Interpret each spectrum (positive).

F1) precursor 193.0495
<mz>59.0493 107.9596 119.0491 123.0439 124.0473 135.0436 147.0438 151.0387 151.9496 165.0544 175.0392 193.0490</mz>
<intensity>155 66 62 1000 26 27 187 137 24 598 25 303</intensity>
<assignment>"" "" "C8H7O+ (C2H2O3 lost)" "C7H7O2+ (C3H2O2 lost)" "" "" "C9H7O2+ (CH2O2 lost)" "C8H7O3+ (C2H2O lost)" "" "C9H9O3+ (CO lost)" "" "C10H9O4+ (precursor)"</assignment>
Result: The ion is C10H9O4+. RT 288 s.

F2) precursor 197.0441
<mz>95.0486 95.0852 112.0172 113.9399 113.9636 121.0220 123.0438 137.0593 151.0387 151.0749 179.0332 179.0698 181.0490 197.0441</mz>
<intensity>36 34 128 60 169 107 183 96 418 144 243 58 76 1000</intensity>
<assignment>"C6H7O+ (C3H2O4 lost)" "" "" "" "" "" "C7H7O2+ (C2H2O3 lost)" "" "C8H7O3+ (CH2O2 lost)" "" "C9H7O4+ (H2O lost)" "" "" "C9H9O5+ (precursor)"</assignment>
Result: The ion is C9H9O5+. RT 294 s.

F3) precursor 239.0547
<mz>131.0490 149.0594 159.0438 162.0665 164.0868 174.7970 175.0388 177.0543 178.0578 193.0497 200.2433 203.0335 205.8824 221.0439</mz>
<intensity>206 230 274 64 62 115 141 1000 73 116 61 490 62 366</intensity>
<assignment>"C9H7O+ (C2H4O5 lost)" "C9H9O2+ (C2H2O4 lost)" "C10H7O2+ (CH4O4 lost)" "" "" "" "C10H7O3+ (CH2O2 + H2O lost)" "C10H9O3+ (CH2O3 lost)" "" "C10H9O4+ (CH2O2 lost)" "" "C11H7O4+ (2 H2O lost)" "" "C11H9O5+ (H2O lost)"</assignment>
Result: The ion is C11H11O6+. RT 288 s.

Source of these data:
The study covers: Aspergillaceae sp., Meruliaceae sp.
MS platform: Q Exactive Plus
Study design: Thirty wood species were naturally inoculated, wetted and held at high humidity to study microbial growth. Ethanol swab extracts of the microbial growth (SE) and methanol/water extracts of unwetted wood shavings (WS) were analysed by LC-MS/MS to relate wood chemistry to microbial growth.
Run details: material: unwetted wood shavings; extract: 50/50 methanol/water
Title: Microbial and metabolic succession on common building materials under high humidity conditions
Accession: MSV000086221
